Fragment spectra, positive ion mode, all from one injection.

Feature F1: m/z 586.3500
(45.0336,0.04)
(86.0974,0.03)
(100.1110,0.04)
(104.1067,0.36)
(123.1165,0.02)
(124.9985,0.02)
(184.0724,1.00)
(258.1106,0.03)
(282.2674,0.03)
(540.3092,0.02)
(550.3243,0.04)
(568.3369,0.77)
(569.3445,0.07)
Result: [M+H]+ of PC 22:4, C30H52NO8P.
Fragment ions: 45.0336 = C2H5O+; 100.1110 = C6H14N+; 104.1067 = C5H14NO+; 184.0724 = C5H15NO4P+; 550.3243 = C30H49NO6P+ (loss of 2 H2O); 568.3369 = C30H51NO7P+ (loss of H2O)

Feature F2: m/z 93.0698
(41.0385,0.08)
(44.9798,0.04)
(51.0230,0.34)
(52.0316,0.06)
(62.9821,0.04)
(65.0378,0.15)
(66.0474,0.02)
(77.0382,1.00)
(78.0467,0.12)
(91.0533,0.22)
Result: The ion is C7H9+.
Fragment ions: 41.0385 = C3H5+ (loss of C4H4); 51.0230 = C4H3+ (loss of C3H6); 65.0378 = C5H5+ (loss of C2H4); 77.0382 = C6H5+ (loss of CH4)

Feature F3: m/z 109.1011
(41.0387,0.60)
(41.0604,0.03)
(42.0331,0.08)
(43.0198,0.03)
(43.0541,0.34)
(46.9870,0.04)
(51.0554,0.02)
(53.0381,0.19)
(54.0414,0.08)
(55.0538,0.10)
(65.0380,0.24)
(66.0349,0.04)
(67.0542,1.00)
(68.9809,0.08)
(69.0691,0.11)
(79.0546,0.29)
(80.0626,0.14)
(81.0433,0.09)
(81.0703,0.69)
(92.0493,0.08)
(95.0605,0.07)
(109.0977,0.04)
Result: The ion is C8H13+.
Fragment ions: 41.0387 = C3H5+ (loss of C5H8); 43.0541 = C3H7+ (loss of C5H6); 53.0381 = C4H5+ (loss of C4H8); 55.0538 = C4H7+ (loss of C4H6); 65.0380 = C5H5+ (loss of C3H8); 67.0542 = C5H7+ (loss of C3H6); 69.0691 = C5H9+ (loss of C3H4); 79.0546 = C6H7+ (loss of C2H6); 81.0703 = C6H9+ (loss of C2H4)

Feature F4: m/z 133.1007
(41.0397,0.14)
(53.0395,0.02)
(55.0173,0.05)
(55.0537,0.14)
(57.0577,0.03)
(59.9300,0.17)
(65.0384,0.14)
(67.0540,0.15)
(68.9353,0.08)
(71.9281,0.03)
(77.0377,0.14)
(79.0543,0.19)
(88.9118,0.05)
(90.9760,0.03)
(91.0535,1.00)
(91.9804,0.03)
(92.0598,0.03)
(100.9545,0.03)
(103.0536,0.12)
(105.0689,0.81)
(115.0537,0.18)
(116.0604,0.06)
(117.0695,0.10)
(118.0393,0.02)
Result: The ion is C10H13+. Likely class: Benzene and substituted derivatives.
Fragment ions: 41.0397 = C3H5+ (loss of C7H8); 55.0537 = C4H7+ (loss of C6H6); 65.0384 = C5H5+ (loss of C5H8); 67.0540 = C5H7+ (loss of C5H6); 77.0377 = C6H5+ (loss of C4H8); 79.0543 = C6H7+ (loss of C4H6); 91.0535 = C7H7+ (loss of C3H6); 103.0536 = C8H7+ (loss of C2H6); 105.0689 = C8H9+ (loss of C2H4); 117.0695 = C9H9+ (loss of CH4)

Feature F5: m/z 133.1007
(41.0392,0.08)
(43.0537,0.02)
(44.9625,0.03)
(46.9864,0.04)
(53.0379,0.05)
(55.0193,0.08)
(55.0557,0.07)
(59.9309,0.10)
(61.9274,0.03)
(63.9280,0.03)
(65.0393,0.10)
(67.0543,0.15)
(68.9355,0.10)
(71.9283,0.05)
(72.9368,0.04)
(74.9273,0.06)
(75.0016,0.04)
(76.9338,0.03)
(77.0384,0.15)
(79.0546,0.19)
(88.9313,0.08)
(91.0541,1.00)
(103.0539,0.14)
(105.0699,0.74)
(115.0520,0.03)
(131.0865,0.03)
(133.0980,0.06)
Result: The ion is C10H13+.
Fragment ions: 41.0392 = C3H5+ (loss of C7H8); 53.0379 = C4H5+ (loss of C6H8); 65.0393 = C5H5+ (loss of C5H8); 67.0543 = C5H7+ (loss of C5H6); 77.0384 = C6H5+ (loss of C4H8); 79.0546 = C6H7+ (loss of C4H6); 91.0541 = C7H7+ (loss of C3H6); 103.0539 = C8H7+ (loss of C2H6); 105.0699 = C8H9+ (loss of C2H4)

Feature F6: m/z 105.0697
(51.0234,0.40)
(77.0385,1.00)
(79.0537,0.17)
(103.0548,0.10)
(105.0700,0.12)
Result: The ion is C8H9+. Possibly an in-source product of F4.
Fragment ions: 51.0234 = C4H3+ (loss of C4H6); 77.0385 = C6H5+ (loss of C2H4); 79.0537 = C6H7+ (loss of C2H2); 105.0700 = C8H9+ (precursor)

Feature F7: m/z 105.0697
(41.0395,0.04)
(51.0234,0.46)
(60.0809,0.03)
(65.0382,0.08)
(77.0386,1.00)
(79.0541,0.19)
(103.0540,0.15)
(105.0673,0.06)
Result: The ion is C8H9+.
Fragment ions: 41.0395 = C3H5+ (loss of C5H4); 51.0234 = C4H3+ (loss of C4H6); 65.0382 = C5H5+ (loss of C3H4); 77.0386 = C6H5+ (loss of C2H4); 79.0541 = C6H7+ (loss of C2H2)

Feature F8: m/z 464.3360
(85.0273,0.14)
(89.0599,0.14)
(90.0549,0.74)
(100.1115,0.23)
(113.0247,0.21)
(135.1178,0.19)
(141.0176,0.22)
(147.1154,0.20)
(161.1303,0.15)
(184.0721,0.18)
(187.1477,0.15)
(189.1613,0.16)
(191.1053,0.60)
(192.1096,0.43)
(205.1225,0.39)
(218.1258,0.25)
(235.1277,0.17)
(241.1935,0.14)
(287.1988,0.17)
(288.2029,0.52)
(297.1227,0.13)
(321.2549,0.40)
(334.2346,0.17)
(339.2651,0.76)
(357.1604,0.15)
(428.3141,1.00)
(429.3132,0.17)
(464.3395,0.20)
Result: Ion C27H46NO5+, likely [M+H]+ of C27H45NO5; structure open. Likely class: Steroids and steroid derivatives.
Fragment ions: 85.0273 = C4H5O2+; 90.0549 = C3H8NO2+; 100.1115 = C6H14N+; 135.1178 = C10H15+; 141.0176 = C6H5O4+; 147.1154 = C11H15+; 187.1477 = C14H19+; 191.1053 = C12H15O2+; 205.1225 = C13H17O2+; 241.1935 = C18H25+; 287.1988 = C19H27O2+; 321.2549 = C24H33+; 334.2346 = C20H32NO3+; 339.2651 = C24H35O+; 428.3141 = C27H42NO3+ (loss of 2 H2O); 464.3395 = C27H46NO5+ (precursor)
Candidates for C27H45NO5 [M+H]+, with the chance of each: 0.04 Ala-DCA, CC(NC(=O)CCC(C)C1CCC2C3CCC4CC(O)CCC4(C)C3CC(O)C12C)C(=O)O; 0.04 Sarcoursodeoxycholic acid, CC(CCC(=O)N(C)CC(=O)O)C1CCC2C3C(O)CC4CC(O)CCC4(C)C3CCC12C; 0.03 Alanine conjugated chenodeoxycholic acid, CC(NC(=O)CCC(C)C1CCC2C3C(O)CC4CC(O)CCC4(C)C3CCC12C)C(=O)O; 0.89 not listed

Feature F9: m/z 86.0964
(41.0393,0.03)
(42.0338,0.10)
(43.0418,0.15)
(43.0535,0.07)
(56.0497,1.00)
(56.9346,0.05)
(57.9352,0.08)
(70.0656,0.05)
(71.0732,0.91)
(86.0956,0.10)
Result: The ion is C5H12N+.
Fragment ions: 42.0338 = C2H4N+ (loss of C3H8); 43.0535 = C3H7+ (loss of C2H5N); 56.0497 = C3H6N+ (loss of C2H6); 70.0656 = C4H8N+ (loss of CH4); 86.0956 = C5H12N+ (precursor)

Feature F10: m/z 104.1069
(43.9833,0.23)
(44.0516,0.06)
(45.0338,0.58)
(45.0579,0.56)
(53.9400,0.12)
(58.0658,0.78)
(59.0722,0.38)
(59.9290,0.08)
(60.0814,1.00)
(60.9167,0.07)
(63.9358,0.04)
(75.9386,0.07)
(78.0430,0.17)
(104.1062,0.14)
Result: C5H14NO, [M]+: Choline or an isomer (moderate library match). C[N+](C)(C)CCO. (Organic nitrogen compounds > Organonitrogen compounds).
Fragment ions: 45.0338 = C2H5O+ (loss of C3H9N); 58.0658 = C3H8N+ (loss of C2H6O); 60.0814 = C3H10N+ (loss of C2H4O); 104.1062 = C5H14NO+ (precursor)

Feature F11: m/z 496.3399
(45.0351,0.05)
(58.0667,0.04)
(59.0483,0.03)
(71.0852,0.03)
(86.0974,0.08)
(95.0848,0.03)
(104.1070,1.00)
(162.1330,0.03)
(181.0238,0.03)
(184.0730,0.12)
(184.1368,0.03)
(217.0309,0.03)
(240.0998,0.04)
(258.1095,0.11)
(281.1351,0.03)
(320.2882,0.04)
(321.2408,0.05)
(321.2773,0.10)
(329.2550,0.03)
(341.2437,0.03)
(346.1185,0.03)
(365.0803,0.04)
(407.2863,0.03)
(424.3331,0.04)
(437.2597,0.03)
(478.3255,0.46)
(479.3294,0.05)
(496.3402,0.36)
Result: The ion is C24H51NO7P+. Likely class: Glycerophospholipids.
Fragment ions: 86.0974 = C5H12N+; 104.1070 = C5H14NO+; 184.0730 = C5H15NO4P+; 258.1095 = C8H21NO6P+; 321.2773 = C21H37O2+; 478.3255 = C24H49NO6P+ (loss of H2O); 496.3402 = C24H51NO7P+ (precursor)

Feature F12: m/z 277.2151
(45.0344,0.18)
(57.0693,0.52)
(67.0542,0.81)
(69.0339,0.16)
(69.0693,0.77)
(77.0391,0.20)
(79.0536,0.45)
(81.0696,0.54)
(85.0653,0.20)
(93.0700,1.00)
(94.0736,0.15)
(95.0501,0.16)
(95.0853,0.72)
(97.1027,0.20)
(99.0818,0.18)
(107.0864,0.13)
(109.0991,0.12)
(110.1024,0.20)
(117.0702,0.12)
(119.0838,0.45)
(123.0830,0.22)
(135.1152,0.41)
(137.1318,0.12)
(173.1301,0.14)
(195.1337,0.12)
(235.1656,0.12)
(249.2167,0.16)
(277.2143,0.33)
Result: The ion is C18H29O2+.
Fragment ions: 45.0344 = C2H5O+; 57.0693 = C4H9+; 67.0542 = C5H7+; 69.0339 = C4H5O+; 69.0693 = C5H9+; 77.0391 = C6H5+; 79.0536 = C6H7+; 81.0696 = C6H9+; 85.0653 = C5H9O+; 93.0700 = C7H9+; 95.0501 = C6H7O+; 95.0853 = C7H11+; 107.0864 = C8H11+; 117.0702 = C9H9+; 137.1318 = C10H17+; 277.2143 = C18H29O2+ (precursor)

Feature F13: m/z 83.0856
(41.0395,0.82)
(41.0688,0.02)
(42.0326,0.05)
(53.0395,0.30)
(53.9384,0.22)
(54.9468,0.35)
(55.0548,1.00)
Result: The ion is C6H11+.
Fragment ions: 41.0395 = C3H5+ (loss of C3H6); 53.0395 = C4H5+ (loss of C2H6); 55.0548 = C4H7+ (loss of C2H4)

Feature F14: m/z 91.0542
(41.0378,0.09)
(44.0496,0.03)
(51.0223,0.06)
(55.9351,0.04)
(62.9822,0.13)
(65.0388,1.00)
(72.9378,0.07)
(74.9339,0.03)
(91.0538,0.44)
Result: The ion is C7H7+.
Fragment ions: 41.0378 = C3H5+ (loss of C4H2); 51.0223 = C4H3+ (loss of C3H4); 65.0388 = C5H5+ (loss of C2H2); 91.0538 = C7H7+ (precursor)

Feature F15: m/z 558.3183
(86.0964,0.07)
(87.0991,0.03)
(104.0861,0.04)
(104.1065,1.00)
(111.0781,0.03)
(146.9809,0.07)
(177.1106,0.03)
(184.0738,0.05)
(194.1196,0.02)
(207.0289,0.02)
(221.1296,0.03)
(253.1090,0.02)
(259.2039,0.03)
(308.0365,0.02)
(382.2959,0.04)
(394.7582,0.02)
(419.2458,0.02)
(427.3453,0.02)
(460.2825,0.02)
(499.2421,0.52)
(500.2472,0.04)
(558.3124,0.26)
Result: Ion C26H50NNaO8P+, likely [M+Na]+ of C26H50NO8P; structure open. Likely class: Glycerophospholipids.
Fragment ions: 86.0964 = C5H12N+; 104.1065 = C5H14NO+; 146.9809 = C2H5NaO4P+; 382.2959 = C22H40NO4+; 499.2421 = C23H41NaO8P+ (loss of C3H9N); 558.3124 = C26H50NNaO8P+ (precursor)

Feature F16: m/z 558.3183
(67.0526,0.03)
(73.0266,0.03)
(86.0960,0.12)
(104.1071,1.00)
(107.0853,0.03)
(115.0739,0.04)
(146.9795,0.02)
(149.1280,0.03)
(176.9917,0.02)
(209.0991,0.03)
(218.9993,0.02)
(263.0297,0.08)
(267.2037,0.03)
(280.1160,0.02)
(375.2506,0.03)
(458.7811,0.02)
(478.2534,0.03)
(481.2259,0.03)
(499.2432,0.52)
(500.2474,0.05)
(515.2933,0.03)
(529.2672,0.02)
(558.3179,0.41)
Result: Ion C26H50NNaO8P+, likely [M+Na]+ of C26H50NO8P; structure open. Likely class: Glycerophospholipids.
Fragment ions: 86.0960 = C5H12N+; 104.1071 = C5H14NO+; 115.0739 = C6H11O2+; 499.2432 = C23H41NaO8P+ (loss of C3H9N); 558.3179 = C26H50NNaO8P+ (precursor)

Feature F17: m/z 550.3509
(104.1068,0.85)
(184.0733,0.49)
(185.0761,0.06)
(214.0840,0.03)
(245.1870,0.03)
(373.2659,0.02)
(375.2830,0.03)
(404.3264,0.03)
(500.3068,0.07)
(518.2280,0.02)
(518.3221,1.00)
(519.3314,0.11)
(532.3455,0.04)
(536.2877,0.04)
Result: The ion is C27H53NO8P+.
Fragment ions: 104.1068 = C5H14NO+; 184.0733 = C5H15NO4P+; 518.3221 = C26H49NO7P+ (loss of CH4O)

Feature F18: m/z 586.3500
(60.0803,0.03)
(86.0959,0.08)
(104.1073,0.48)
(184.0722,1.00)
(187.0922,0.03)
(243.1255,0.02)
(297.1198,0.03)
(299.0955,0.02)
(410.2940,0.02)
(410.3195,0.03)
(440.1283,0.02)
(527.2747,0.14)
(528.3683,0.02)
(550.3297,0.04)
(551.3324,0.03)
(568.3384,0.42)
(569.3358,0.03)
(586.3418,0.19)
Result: [M+H]+ of PC 22:4, C30H52NO8P.
Fragment ions: 86.0959 = C5H12N+; 104.1073 = C5H14NO+; 184.0722 = C5H15NO4P+; 527.2747 = C27H44O8P+ (loss of C3H9N); 550.3297 = C30H49NO6P+ (loss of 2 H2O); 568.3384 = C30H51NO7P+ (loss of H2O)

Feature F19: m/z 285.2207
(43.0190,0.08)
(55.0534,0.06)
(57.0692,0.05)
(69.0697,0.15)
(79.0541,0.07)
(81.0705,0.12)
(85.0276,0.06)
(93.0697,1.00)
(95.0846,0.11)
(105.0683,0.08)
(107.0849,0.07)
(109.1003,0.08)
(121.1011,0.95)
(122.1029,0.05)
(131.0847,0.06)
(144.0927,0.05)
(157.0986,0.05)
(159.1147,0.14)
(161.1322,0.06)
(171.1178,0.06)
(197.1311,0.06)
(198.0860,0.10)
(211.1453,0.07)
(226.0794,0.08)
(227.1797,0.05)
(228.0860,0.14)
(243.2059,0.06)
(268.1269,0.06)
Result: The ion is C20H29O+.
Fragment ions: 43.0190 = C2H3O+; 55.0534 = C4H7+; 57.0692 = C4H9+; 69.0697 = C5H9+; 79.0541 = C6H7+; 81.0705 = C6H9+; 93.0697 = C7H9+; 95.0846 = C7H11+; 107.0849 = C8H11+; 109.1003 = C8H13+; 121.1011 = C9H13+; 131.0847 = C10H11+; 161.1322 = C12H17+; 171.1178 = C13H15+; 197.1311 = C15H17+ (loss of C5H12O); 227.1797 = C17H23+ (loss of C3H6O)
Candidates for C20H28O [M+H]+, with the chance of each: 0.30 CC1=CCC2(C)C(=C1)CCC1C3CCC(=O)C3(C)CCC12; 0.06 CC(=O)C1CCC2C3CCC4=CCCCC4=C3CCC12C; 0.03 CC(=O)C=C(C)C=CC=C(C)C=CC1=C(C)CCCC1C; 0.61 not listed

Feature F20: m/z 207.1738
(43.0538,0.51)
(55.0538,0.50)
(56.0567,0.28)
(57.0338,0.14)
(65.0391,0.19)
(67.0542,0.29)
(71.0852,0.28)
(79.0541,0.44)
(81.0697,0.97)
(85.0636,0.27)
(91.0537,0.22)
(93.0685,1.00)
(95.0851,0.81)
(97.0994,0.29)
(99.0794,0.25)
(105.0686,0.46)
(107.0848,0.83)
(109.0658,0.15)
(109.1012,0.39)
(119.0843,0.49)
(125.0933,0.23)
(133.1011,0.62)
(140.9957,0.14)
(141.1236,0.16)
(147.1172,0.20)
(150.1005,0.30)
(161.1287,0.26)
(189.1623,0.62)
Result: Ion C14H23O+, likely [M+H]+ of C14H22O; structure open.
Fragment ions: 43.0538 = C3H7+; 55.0538 = C4H7+; 57.0338 = C3H5O+; 65.0391 = C5H5+; 67.0542 = C5H7+; 71.0852 = C5H11+; 79.0541 = C6H7+; 81.0697 = C6H9+; 85.0636 = C5H9O+; 91.0537 = C7H7+; 93.0685 = C7H9+; 95.0851 = C7H11+; 99.0794 = C6H11O+; 105.0686 = C8H9+; 107.0848 = C8H11+; 109.0658 = C7H9O+ (loss of C7H14); 109.1012 = C8H13+ (loss of C6H10O); 119.0843 = C9H11+ (loss of C5H12O); 133.1011 = C10H13+ (loss of C4H10O); 147.1172 = C11H15+ (loss of C3H8O); 189.1623 = C14H21+ (loss of H2O)

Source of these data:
Sample origin: Homo sapiens
Mass spectrometer: 6545 Q-TOF LC/MS
Study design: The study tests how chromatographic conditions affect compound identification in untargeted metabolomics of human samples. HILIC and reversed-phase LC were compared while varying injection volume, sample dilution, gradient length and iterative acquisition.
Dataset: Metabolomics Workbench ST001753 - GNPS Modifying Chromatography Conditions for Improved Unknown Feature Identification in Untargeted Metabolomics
